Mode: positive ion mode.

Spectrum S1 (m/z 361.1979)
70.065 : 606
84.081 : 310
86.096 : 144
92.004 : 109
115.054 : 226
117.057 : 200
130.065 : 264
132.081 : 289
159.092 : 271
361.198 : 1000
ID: Ion C17H25N6O3+, likely [M+H]+ of C17H24N6O3; structure open. Class: Carboxylic acids and derivatives. It comes off at 913 s. Energy setting: 53.
Annotated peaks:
  70.065 C4H8N+
  84.081 C5H10N+
  86.096 C5H12N+
  115.054 C9H7+
  117.057 C8H7N+•
  130.065 C9H8N+
  132.081 C9H10N+
  159.092 C10H11N2+
  361.198 C17H25N6O3+ (precursor)
Possible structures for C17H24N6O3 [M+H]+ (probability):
  tryptophylarginine, NC(N)=NCCCC(NC(=O)C(N)Cc1c[nH]c2ccccc12)C(=O)O 48%
  N=C(N)NCCCC(N)C(=O)NC(Cc1c[nH]c2ccccc12)C(=O)O 6%
  other 46%

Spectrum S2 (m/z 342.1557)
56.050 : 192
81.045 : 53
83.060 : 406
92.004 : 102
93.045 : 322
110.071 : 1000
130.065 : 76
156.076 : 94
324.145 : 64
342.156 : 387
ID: Composition C17H20N5O3+; not identified further. Class: Carboxylic acids and derivatives. It comes off at 858 s. Energy setting: 53.
Annotated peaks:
  56.050 C3H6N+
  81.045 C4H5N2+
  83.060 C4H7N2+
  93.045 C5H5N2+
  110.071 C5H8N3+
  130.065 C9H8N+
  156.076 C6H10N3O2+ loss of C11H10N2O
  324.145 C17H18N5O2+ loss of H2O
  342.156 C17H20N5O3+ (precursor)

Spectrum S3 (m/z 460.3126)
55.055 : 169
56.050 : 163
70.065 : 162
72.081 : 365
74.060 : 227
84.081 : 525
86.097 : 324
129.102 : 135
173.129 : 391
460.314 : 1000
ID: Ion C21H42N5O6+, likely [M+H]+ of C21H41N5O6; structure open. Class: Polypeptides. It comes off at 851 s. Energy setting: 53.
Annotated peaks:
  55.055 C4H7+
  56.050 C3H6N+
  70.065 C4H8N+
  72.081 C4H10N+
  74.060 C3H8NO+
  84.081 C5H10N+
  86.097 C5H12N+
  129.102 C6H13N2O+
  173.129 C8H17N2O2+
  460.314 C21H42N5O6+ (precursor)

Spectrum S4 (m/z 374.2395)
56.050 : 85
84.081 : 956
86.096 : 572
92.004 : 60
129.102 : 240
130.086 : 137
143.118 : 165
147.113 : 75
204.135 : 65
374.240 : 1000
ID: Ion C16H32N5O5+, likely [M+H]+ of C16H31N5O5; structure open. Class: Polypeptides. It comes off at 899 s. Energy setting: 53.
Annotated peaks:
  56.050 C3H6N+
  84.081 C5H10N+
  86.096 C5H12N+
  129.102 C6H13N2O+
  130.086 C6H12NO2+
  143.118 C7H15N2O+
  147.113 C6H15N2O2+
  204.135 C8H18N3O3+ loss of C8H14N2O2
  374.240 C16H32N5O5+ (precursor)

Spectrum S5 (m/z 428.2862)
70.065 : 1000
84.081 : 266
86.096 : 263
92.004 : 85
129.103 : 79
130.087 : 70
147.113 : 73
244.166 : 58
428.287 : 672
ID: Ion C20H38N5O5+, likely [M+H]+ of C20H37N5O5; structure open. Class: Polypeptides. It comes off at 887 s. Energy setting: 53.
Annotated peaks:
  70.065 C4H8N+
  84.081 C5H10N+
  86.096 C5H12N+
  129.103 C6H13N2O+
  130.087 C6H12NO2+
  147.113 C6H15N2O2+
  244.166 C11H22N3O3+ loss of C9H16N2O2
  428.287 C20H38N5O5+ (precursor)

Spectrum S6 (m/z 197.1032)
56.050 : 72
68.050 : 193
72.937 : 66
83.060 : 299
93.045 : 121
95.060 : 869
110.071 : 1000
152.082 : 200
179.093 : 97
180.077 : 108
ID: Ion C8H13N4O2+, likely [M+H]+ of C8H12N4O2; structure open. Class: Carboxylic acids and derivatives. It comes off at 906 s. Energy setting: 53.
Annotated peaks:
  56.050 C3H6N+ loss of C5H7N3O2
  68.050 C4H6N+ loss of C4H7N3O2
  83.060 C4H7N2+ loss of C4H6N2O2
  93.045 C5H5N2+ loss of C3H8N2O2
  95.060 C5H7N2+ loss of C3H6N2O2
  110.071 C5H8N3+ loss of C3H5NO2
  152.082 C7H10N3O+ loss of CH3NO
  179.093 C8H11N4O+ loss of H2O
  180.077 C8H10N3O2+ loss of NH3
Possible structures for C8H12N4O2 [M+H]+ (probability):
  2-acetamido-3-(1H-imidazol-5-yl)propanamide, CC(=O)NC(Cc1cnc[nH]1)C(N)=O 43%
  N-acetyl-2-amino-3-(1H-imidazol-5-yl)propanamide, CC(=O)NC(=O)C(N)Cc1cnc[nH]1 32%
  other 25%

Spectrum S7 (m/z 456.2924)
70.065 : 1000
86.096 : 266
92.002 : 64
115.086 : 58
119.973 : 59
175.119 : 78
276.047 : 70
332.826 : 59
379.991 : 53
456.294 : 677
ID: Ion C20H38N7O5+, likely [M+H]+ of C20H37N7O5; structure open. Class: Polypeptides. It comes off at 854 s. Energy setting: 53.
Annotated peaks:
  70.065 C4H8N+
  86.096 C5H12N+
  115.086 C5H11N2O+
  175.119 C6H15N4O2+
  456.294 C20H38N7O5+ (precursor)

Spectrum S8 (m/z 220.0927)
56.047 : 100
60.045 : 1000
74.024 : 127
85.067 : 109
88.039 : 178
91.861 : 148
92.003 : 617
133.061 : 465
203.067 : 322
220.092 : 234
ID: Ion C7H14N3O5+, likely [M+H]+ of C7H13N3O5; structure open. Class: Carboxylic acids and derivatives. It comes off at 851 s. Energy setting: 53.
Annotated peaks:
  60.045 C2H6NO+ loss of C5H8N2O4
  74.024 C2H4NO2+ loss of C5H10N2O3
  88.039 C3H6NO2+ loss of C4H8N2O3
  133.061 C4H9N2O3+ loss of C3H5NO2
  203.067 C7H11N2O5+ loss of NH3
  220.092 C7H14N3O5+ (precursor)
Possible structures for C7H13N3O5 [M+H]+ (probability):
  Ser-Asn, NC(=O)CC(NC(=O)C(N)CO)C(=O)O 44%
  other 56%

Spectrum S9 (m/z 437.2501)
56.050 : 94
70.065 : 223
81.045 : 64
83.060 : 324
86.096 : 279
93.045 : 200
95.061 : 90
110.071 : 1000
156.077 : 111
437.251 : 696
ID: Ion C20H33N6O5+, likely [M+H]+ of C20H32N6O5; structure open. Class: Polypeptides. It comes off at 828 s. Energy setting: 53.
Annotated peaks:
  56.050 C3H6N+
  70.065 C4H8N+
  81.045 C4H5N2+
  83.060 C4H7N2+
  86.096 C5H12N+
  93.045 C5H5N2+
  95.061 C5H7N2+
  110.071 C5H8N3+
  156.077 C6H10N3O2+
  437.251 C20H33N6O5+ (precursor)
Possible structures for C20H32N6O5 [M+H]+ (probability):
  CC(C)CC(N)C(=O)NC(C)C(=O)NC(Cc1cnc[nH]1)C(=O)N1CCCC1C(=O)O (in silico) 9%
  CCC(C)C(N)C(=O)NC(C)C(=O)NC(Cc1cnc[nH]1)C(=O)N1CCCC1C(=O)O (in silico) 4%
  other 87%

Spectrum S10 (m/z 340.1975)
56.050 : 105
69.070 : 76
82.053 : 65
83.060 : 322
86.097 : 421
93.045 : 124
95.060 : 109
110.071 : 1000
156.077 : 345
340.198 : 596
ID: Ion C15H26N5O4+, likely [M+H]+ of C15H25N5O4; structure open. Class: Polypeptides. It comes off at 864 s. Energy setting: 53.
Annotated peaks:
  56.050 C3H6N+
  69.070 C5H9+
  83.060 C4H7N2+
  86.097 C5H12N+
  93.045 C5H5N2+
  95.060 C5H7N2+
  110.071 C5H8N3+
  156.077 C6H10N3O2+ loss of C9H16N2O2
  340.198 C15H26N5O4+ (precursor)
Possible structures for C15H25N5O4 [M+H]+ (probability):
  CCC(C)C(NC(=O)C(C)N)C(=O)NC(Cc1cnc[nH]1)C(=O)O 46%
  CC(C)CC(NC(=O)C(C)N)C(=O)NC(Cc1cnc[nH]1)C(=O)O 5%
  other 49%

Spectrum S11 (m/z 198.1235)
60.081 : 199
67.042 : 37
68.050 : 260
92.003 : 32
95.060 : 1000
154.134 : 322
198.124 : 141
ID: Composition C9H16N3O2+; not identified further. Class: Carboxylic acids and derivatives. It comes off at 887 s. Energy setting: 53.
Annotated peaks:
  60.081 C3H10N+ loss of C6H6N2O2
  68.050 C4H6N+ loss of C5H10N2O2
  95.060 C5H7N2+ loss of C4H9NO2
  154.134 C8H16N3+ loss of CO2
  198.124 C9H16N3O2+ (precursor)

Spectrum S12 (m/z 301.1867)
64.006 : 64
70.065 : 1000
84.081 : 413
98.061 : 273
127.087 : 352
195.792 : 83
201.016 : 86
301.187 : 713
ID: Ion C13H25N4O4+, likely [M+H]+ of C13H24N4O4; structure open. It comes off at 858 s. Energy setting: 53.
Annotated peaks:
  70.065 C4H8N+
  84.081 C5H10N+
  98.061 C5H8NO+
  127.087 C6H11N2O+ loss of C7H14N2O3
  301.187 C13H25N4O4+ (precursor)
Possible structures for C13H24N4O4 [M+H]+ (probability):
  glycylprolyllysine, NCCCCC(NC(=O)C1CCCN1C(=O)CN)C(=O)O 10%
  other 90%

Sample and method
Mass spectrometer: Thermo Q Exactive Orbitrap
Preparation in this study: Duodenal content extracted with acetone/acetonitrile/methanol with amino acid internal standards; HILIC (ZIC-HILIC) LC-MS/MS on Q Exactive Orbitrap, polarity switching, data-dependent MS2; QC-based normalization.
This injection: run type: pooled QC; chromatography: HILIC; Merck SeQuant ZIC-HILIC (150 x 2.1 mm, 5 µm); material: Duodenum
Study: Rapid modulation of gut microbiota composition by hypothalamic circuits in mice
